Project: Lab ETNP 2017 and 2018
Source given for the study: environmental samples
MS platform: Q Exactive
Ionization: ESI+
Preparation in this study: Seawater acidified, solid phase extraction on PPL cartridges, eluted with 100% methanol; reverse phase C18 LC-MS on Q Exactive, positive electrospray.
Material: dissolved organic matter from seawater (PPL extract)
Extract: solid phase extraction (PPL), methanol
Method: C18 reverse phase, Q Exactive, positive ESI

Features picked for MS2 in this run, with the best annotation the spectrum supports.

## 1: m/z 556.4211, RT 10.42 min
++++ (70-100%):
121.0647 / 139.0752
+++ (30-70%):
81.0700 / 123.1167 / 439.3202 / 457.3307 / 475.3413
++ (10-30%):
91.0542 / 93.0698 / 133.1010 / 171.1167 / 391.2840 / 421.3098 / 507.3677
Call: Likely formula C31H54O7 ([M+NH4]+, ion C31H58NO7+).
Peak assignments: 507.3677 = C30H51O6+ (loss of CH7NO) | 475.3413 = C29H47O5+ (loss of C2H11NO2) | 457.3307 = C29H45O4+ (loss of C2H13NO3) | 439.3202 = C29H43O3+ | 171.1167 = C13H15+ | 139.0752 = C8H11O2+ | 133.1010 = C10H13+ | 123.1167 = C9H15+ | 121.0647 = C8H9O+ | 93.0698 = C7H9+ | 91.0542 = C7H7+ | 81.0700 = C6H9+

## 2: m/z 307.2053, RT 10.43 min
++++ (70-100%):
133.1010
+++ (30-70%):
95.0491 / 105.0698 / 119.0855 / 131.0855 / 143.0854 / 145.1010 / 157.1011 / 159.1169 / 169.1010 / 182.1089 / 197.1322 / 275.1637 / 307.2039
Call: Best ion formula, uncertain: C22H27O+.
Peak assignments: 307.2039 = precursor | 197.1322 = C15H17+ | 182.1089 = C14H14+• | 169.1010 = C13H13+ | 159.1169 = C12H15+ | 157.1011 = C12H13+ | 145.1010 = C11H13+ | 143.0854 = C11H11+ | 133.1010 = C10H13+ | 131.0855 = C10H11+ | 119.0855 = C9H11+ | 105.0698 = C8H9+ | 95.0491 = C6H7O+

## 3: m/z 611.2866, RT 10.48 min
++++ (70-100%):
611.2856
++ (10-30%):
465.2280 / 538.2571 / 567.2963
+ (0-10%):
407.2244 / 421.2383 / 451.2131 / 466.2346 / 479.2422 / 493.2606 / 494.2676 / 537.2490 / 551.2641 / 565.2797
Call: Likely formula C35H38N4O6 ([M+H]+, ion C35H39N4O6+). Likely class: Tetrapyrroles and derivatives.
Chance of each structure for C35H38N4O6 [M+H]+: CCC1=C(C)C2=NC1=CC1=NC(=C(CC(=O)OC)C3=NC(=CC4=NC(=C2)C(CC)=C4C)C(C)C3CCC(=O)O)C(C(=O)O)=C1C (in silico) 0.06 | CCC1c2cc3[nH]c4c(c3C)C(=O)C(C(=O)O)c4c3nc(cc4[nH]c(cc(n2)C1C)c(C(C)=O)c4C)C(C)C3CCC(=O)OC 0.06 | not listed 0.88
Peak assignments: 611.2856 = precursor | 567.2963 = C34H39N4O4+ (loss of CO2) | 565.2797 = C34H37N4O4+ (loss of CH2O2) | 551.2641 = C33H35N4O4+ (loss of C2H4O2) | 537.2490 = C32H33N4O4+ (loss of C3H6O2) | 493.2606 = C31H33N4O2+ | 466.2346 = C26H32N3O5+ | 465.2280 = C29H29N4O2+

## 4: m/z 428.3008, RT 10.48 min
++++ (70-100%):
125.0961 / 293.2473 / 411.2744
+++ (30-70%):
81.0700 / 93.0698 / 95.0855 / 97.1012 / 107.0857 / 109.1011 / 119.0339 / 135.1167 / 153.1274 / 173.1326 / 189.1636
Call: Likely formula C23H38O6 ([M+NH4]+, ion C23H42NO6+).
Peak assignments: 411.2744 = C23H39O6+ (loss of NH3) | 293.2473 = C19H33O2+ | 189.1636 = C14H21+ | 173.1326 = C13H17+ | 153.1274 = C10H17O+ | 135.1167 = C10H15+ | 125.0961 = C8H13O+ | 119.0339 = C4H7O4+ | 109.1011 = C8H13+ | 107.0857 = C8H11+ | 97.1012 = C7H13+ | 95.0855 = C7H11+ | 93.0698 = C7H9+ | 81.0700 = C6H9+

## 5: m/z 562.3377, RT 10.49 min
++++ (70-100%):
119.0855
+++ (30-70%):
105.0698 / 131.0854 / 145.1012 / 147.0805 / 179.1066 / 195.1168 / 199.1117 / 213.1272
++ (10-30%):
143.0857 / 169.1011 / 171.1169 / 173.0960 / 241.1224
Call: Ion formula C31H48NO8+; adduct and structure open.
Peak assignments: 241.1224 = C16H17O2+ | 213.1272 = C15H17O+ | 199.1117 = C14H15O+ | 195.1168 = C15H15+ | 179.1066 = C11H15O2+ | 173.0960 = C12H13O+ | 171.1169 = C13H15+ | 169.1011 = C13H13+ | 147.0805 = C10H11O+ | 145.1012 = C11H13+ | 143.0857 = C11H11+ | 131.0854 = C10H11+ | 119.0855 = C9H11+ | 105.0698 = C8H9+

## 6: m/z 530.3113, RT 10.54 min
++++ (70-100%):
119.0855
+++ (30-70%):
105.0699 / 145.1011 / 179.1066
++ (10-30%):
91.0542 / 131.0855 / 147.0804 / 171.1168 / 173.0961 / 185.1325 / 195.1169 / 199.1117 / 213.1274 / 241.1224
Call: Likely formula C30H40O7 ([M+NH4]+, ion C30H44NO7+).
Peak assignments: 241.1224 = C16H17O2+ | 213.1274 = C15H17O+ | 199.1117 = C14H15O+ | 195.1169 = C15H15+ | 185.1325 = C14H17+ | 179.1066 = C11H15O2+ | 173.0961 = C12H13O+ | 171.1168 = C13H15+ | 147.0804 = C10H11O+ | 145.1011 = C11H13+ | 131.0855 = C10H11+ | 119.0855 = C9H11+ | 105.0699 = C8H9+ | 91.0542 = C7H7+

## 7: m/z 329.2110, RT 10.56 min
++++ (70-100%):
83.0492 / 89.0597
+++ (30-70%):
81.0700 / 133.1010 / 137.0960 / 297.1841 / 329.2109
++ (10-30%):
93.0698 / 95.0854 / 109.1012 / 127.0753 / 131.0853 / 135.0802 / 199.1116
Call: Ion formula C21H29O3+; adduct and structure open.
Peak assignments: 329.2109 = precursor | 297.1841 = C20H25O2+ (loss of CH4O) | 199.1116 = C14H15O+ | 137.0960 = C9H13O+ | 135.0802 = C9H11O+ | 133.1010 = C10H13+ | 131.0853 = C10H11+ | 127.0753 = C7H11O2+ | 109.1012 = C8H13+ | 95.0854 = C7H11+ | 93.0698 = C7H9+ | 83.0492 = C5H7O+ | 81.0700 = C6H9+

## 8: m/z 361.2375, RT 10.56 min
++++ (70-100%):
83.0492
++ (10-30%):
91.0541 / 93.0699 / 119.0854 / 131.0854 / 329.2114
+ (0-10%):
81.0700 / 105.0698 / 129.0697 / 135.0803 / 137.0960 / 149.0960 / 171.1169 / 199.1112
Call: Likely formula C22H32O4 ([M+H]+, ion C22H33O4+).
Chance of each structure for C22H32O4 [M+H]+: Iloprost, CC#CCC(C)C(O)C=CC1C(O)CC2CC(=CCCCC(=O)O)CC21 0.16 | not listed 0.84
Peak assignments: 329.2114 = C21H29O3+ (loss of CH4O) | 199.1112 = C14H15O+ | 171.1169 = C13H15+ | 149.0960 = C10H13O+ | 137.0960 = C9H13O+ | 135.0803 = C9H11O+ | 131.0854 = C10H11+ | 129.0697 = C10H9+ | 119.0854 = C9H11+ | 105.0698 = C8H9+ | 93.0699 = C7H9+ | 91.0541 = C7H7+ | 83.0492 = C5H7O+ | 81.0700 = C6H9+

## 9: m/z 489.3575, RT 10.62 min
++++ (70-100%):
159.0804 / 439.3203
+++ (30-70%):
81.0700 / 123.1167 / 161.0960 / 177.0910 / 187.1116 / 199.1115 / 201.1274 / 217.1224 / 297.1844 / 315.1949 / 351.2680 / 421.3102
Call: Ion formula C30H49O5+; adduct and structure open.
Peak assignments: 439.3203 = C29H43O3+ (loss of CH6O2) | 421.3102 = C29H41O2+ (loss of CH8O3) | 315.1949 = C20H27O3+ | 217.1224 = C14H17O2+ | 201.1274 = C14H17O+ | 199.1115 = C14H15O+ | 187.1116 = C13H15O+ | 177.0910 = C11H13O2+ | 161.0960 = C11H13O+ | 159.0804 = C11H11O+ | 123.1167 = C9H15+ | 81.0700 = C6H9+

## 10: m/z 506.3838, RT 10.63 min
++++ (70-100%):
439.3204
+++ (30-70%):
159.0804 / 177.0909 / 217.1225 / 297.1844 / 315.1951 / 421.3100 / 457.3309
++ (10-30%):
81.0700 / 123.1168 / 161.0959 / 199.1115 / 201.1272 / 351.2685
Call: Likely formula C30H48O5 ([M+NH4]+, ion C30H52NO5+).
Peak assignments: 457.3309 = C29H45O4+ (loss of CH7NO) | 439.3204 = C29H43O3+ (loss of CH9NO2) | 421.3100 = C29H41O2+ (loss of CH11NO3) | 217.1225 = C14H17O2+ | 201.1272 = C14H17O+ | 199.1115 = C14H15O+ | 177.0909 = C11H13O2+ | 161.0959 = C11H13O+ | 159.0804 = C11H11O+ | 123.1168 = C9H15+ | 81.0700 = C6H9+

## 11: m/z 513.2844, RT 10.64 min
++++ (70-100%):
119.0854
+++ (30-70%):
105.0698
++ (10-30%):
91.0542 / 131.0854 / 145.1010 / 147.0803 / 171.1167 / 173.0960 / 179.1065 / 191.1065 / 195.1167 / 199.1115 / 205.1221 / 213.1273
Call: Ion formula C30H41O7+; adduct and structure open.
Peak assignments: 213.1273 = C15H17O+ | 205.1221 = C13H17O2+ | 199.1115 = C14H15O+ | 195.1167 = C15H15+ | 191.1065 = C12H15O2+ | 179.1065 = C11H15O2+ | 173.0960 = C12H13O+ | 171.1167 = C13H15+ | 147.0803 = C10H11O+ | 145.1010 = C11H13+ | 131.0854 = C10H11+ | 119.0854 = C9H11+ | 105.0698 = C8H9+ | 91.0542 = C7H7+

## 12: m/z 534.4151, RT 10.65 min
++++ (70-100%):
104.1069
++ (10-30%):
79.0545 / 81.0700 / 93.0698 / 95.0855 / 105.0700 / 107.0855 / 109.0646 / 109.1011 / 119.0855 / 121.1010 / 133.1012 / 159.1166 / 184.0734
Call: Best ion formula, uncertain: C32H56NO5+.
Peak assignments: 184.0734 = C9H12O4+• | 159.1166 = C12H15+ | 133.1012 = C10H13+ | 121.1010 = C9H13+ | 119.0855 = C9H11+ | 109.1011 = C8H13+ | 109.0646 = C7H9O+ | 107.0855 = C8H11+ | 105.0700 = C8H9+ | 104.1069 = C5H14NO+ | 95.0855 = C7H11+ | 93.0698 = C7H9+ | 81.0700 = C6H9+ | 79.0545 = C6H7+

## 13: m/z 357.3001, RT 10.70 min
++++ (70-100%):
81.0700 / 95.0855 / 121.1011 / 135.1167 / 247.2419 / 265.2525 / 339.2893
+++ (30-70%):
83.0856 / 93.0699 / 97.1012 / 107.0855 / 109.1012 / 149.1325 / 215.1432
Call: [M+H]+ of MG 18:1, C21H40O4; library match, given at the level the spectrum supports. Class: monoacylglycerol.
Peak assignments: 339.2893 = C21H39O3+ (loss of H2O) | 265.2525 = C18H33O+ (loss of C3H8O3) | 247.2419 = C18H31+ | 149.1325 = C11H17+ | 135.1167 = C10H15+ | 121.1011 = C9H13+ | 109.1012 = C8H13+ | 107.0855 = C8H11+ | 97.1012 = C7H13+ | 95.0855 = C7H11+ | 93.0699 = C7H9+ | 83.0856 = C6H11+ | 81.0700 = C6H9+

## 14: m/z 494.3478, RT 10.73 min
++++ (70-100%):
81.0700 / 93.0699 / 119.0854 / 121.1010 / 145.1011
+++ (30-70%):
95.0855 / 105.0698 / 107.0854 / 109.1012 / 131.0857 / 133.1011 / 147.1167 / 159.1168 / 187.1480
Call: Ion formula C28H48NO6+; adduct and structure open.
Peak assignments: 187.1480 = C14H19+ | 159.1168 = C12H15+ | 147.1167 = C11H15+ | 145.1011 = C11H13+ | 133.1011 = C10H13+ | 131.0857 = C10H11+ | 121.1010 = C9H13+ | 119.0854 = C9H11+ | 109.1012 = C8H13+ | 107.0854 = C8H11+ | 105.0698 = C8H9+ | 95.0855 = C7H11+ | 93.0699 = C7H9+ | 81.0700 = C6H9+

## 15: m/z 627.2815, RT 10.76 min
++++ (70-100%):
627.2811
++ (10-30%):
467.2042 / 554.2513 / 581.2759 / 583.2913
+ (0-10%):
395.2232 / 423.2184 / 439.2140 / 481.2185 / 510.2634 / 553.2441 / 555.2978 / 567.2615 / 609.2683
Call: Likely formula C35H38N4O7 ([M+H]+, ion C35H39N4O7+). Likely class: Tetrapyrroles and derivatives.
Peak assignments: 627.2811 = precursor | 609.2683 = C35H37N4O6+ (loss of H2O) | 583.2913 = C34H39N4O5+ (loss of CO2) | 581.2759 = C34H37N4O5+ (loss of CH2O2) | 555.2978 = C33H39N4O4+ (loss of C2O3) | 553.2441 = C32H33N4O5+ (loss of C3H6O2) | 510.2634 = C33H36NO4+ | 467.2042 = C25H29N3O6+• | 423.2184 = C27H27N4O+ | 395.2232 = C26H27N4+

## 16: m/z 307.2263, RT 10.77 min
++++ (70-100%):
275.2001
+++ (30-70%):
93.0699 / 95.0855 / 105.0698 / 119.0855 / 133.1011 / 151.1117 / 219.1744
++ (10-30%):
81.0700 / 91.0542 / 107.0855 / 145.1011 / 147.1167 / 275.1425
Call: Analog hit: FA 18:2;O3 | [M+H-2H2O]+ | delta +14.0157 | +CH2. Ion formula C19H31O3+. Likely change: one more CH2 (methylated form or homolog). The link is tentative.
Peak assignments: 275.2001 = C18H27O2+ (loss of CH4O) | 151.1117 = C10H15O+ | 147.1167 = C11H15+ | 145.1011 = C11H13+ | 133.1011 = C10H13+ | 119.0855 = C9H11+ | 107.0855 = C8H11+ | 105.0698 = C8H9+ | 95.0855 = C7H11+ | 93.0699 = C7H9+ | 91.0542 = C7H7+ | 81.0700 = C6H9+

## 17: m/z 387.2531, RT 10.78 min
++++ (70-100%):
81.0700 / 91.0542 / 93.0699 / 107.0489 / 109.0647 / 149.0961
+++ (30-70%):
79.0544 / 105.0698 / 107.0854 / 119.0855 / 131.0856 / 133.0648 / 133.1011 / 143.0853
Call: Ion formula C24H35O4+; adduct and structure open.
Peak assignments: 149.0961 = C10H13O+ | 143.0853 = C11H11+ | 133.1011 = C10H13+ | 133.0648 = C9H9O+ | 131.0856 = C10H11+ | 119.0855 = C9H11+ | 109.0647 = C7H9O+ | 107.0854 = C8H11+ | 107.0489 = C7H7O+ | 105.0698 = C8H9+ | 93.0699 = C7H9+ | 91.0542 = C7H7+ | 81.0700 = C6H9+ | 79.0544 = C6H7+

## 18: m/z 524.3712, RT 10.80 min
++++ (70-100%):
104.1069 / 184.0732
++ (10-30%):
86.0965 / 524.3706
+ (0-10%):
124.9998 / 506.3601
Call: LPC 18:0, C26H54NO7P, [M+H]+; lysophosphatidylcholine by its class-specific fragments.
Peak assignments: 524.3706 = precursor | 506.3601 = C26H53NO6P+ (loss of H2O) | 184.0732 = C5H15NO4P+ | 124.9998 = C2H6O4P+ | 104.1069 = C5H14NO+ | 86.0965 = C5H12N+

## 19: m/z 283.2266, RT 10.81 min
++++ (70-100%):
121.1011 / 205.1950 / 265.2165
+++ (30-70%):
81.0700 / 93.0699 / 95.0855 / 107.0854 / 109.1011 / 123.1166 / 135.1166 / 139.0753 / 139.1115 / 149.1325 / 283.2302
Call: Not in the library, but it fragments like FA 16:1 methyl ester offset by +13.9793 = +O -H2. So [M+H]+ of C17H30O3. The scaffold is a hypothesis.
Peak assignments: 149.1325 = C11H17+ | 139.1115 = C9H15O+ | 139.0753 = C8H11O2+ | 135.1166 = C10H15+ | 123.1166 = C9H15+ | 121.1011 = C9H13+ | 109.1011 = C8H13+ | 107.0854 = C8H11+ | 95.0855 = C7H11+ | 93.0699 = C7H9+ | 81.0700 = C6H9+

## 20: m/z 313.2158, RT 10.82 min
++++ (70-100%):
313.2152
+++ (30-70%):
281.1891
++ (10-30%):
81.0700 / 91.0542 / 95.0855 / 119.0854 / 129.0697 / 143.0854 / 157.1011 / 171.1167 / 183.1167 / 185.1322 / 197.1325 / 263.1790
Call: Ion formula C21H29O2+; adduct and structure open.
Peak assignments: 313.2152 = precursor | 281.1891 = C20H25O+ (loss of CH4O) | 263.1790 = C20H23+ (loss of CH6O2) | 197.1325 = C15H17+ | 185.1322 = C14H17+ | 183.1167 = C14H15+ | 171.1167 = C13H15+ | 157.1011 = C12H13+ | 143.0854 = C11H11+ | 129.0697 = C10H9+ | 119.0854 = C9H11+ | 95.0855 = C7H11+ | 91.0542 = C7H7+ | 81.0700 = C6H9+
